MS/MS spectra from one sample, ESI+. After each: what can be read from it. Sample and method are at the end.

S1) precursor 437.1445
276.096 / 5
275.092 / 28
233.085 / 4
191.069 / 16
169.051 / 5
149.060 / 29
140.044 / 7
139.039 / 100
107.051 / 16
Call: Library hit: OCC1OC(Oc2cc(O)c3c(c2)OC(c2ccc(O)cc2)C(O)C3)C(O)C(O)C1O; C21H24O10; [M+H]+. Regioisomers cannot be ruled out by MS2. Observed at 3.1 min.
Peaks:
  139.039: C7H7O3+
  149.060: C9H9O2+
  275.092: C15H15O5+

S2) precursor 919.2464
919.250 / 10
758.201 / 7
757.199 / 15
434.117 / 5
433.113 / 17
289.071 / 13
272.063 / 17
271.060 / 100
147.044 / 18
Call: C42H47O23+; most likely C42H47O23 as [M]+. No structure assigned. (p = 0.91). Observed at 3.7 min.
Peaks:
  147.044: C9H7O2+
  271.060: C15H11O5+
  289.071: C15H13O6+
  433.113: C21H21O10+
  757.199: C36H37O18+
  919.250: precursor
Ranked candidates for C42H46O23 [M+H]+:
  O=C(C=Cc1ccc(O)c(O)c1)OCC1OC(Oc2cc3c(OC4OC(CO)C(O)C(O)C4O)cc(=O)cc-3oc2-c2ccc(O)cc2)C(OC2OC(CO)C(O)C(O)C2O)C(O)C1O (6%)
  O=C(C=Cc1ccc(O)c(O)c1)OCC1OC(OC2C(Oc3cc4c(OC5OC(CO)C(O)C(O)C5O)cc(=O)cc-4oc3-c3ccc(O)cc3)OC(CO)C(O)C2O)C(O)C(O)C1O (4%)
  something else (90%)

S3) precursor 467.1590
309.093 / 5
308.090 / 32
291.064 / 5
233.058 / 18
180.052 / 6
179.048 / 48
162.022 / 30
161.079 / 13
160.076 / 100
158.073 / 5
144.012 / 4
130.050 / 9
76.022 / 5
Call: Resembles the [M+H]+ spectrum of a known compound (O=C(O)CNC(=O)C(CS)NC(=O)CCC(NCc1c[nH]c2ccccc12)C(=O)O, m/z 437.1489); the precursor differs by +CH2O. Likely C20H26N4O7S, observed as [M+H]+. The scaffold is a hypothesis. Observed at 3.8 min.
Peaks:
  76.022: C2H6NS+
  130.050: C5H8NO3+
  144.012: C5H6NO2S+
  160.076: C10H10NO+
  162.022: C5H8NO3S+
  179.048: C5H11N2O3S+
  308.090: C15H16O7+•

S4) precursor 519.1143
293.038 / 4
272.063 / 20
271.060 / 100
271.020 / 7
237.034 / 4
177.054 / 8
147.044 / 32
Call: Ion formula C24H23O13+; adduct and structure open. (p = 0.97). Observed at 4.0 min.
Peaks:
  147.044: C9H7O2+
  271.060: C15H11O5+

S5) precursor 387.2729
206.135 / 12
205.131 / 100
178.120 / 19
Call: Ion formula C20H36N4NaO2+; adduct and structure open. (p = 0.98). Observed at 4.1 min.
Peaks:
  178.120: C9H17NNaO+
  205.131: C10H18N2NaO+

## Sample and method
Source given for the study: food metagenome
Acquired on: maXis
This injection: extract: ethanol; setting: food; material: radish with peel; food type: Radish_raw; method: C18 RP-UHPLC, positive mode, Bruker maXis Impact
Data set: GFOP - Food subset - Ion Identity Networking
Tags: GFOP, Food, FoodOmics, untargeted metabolomics
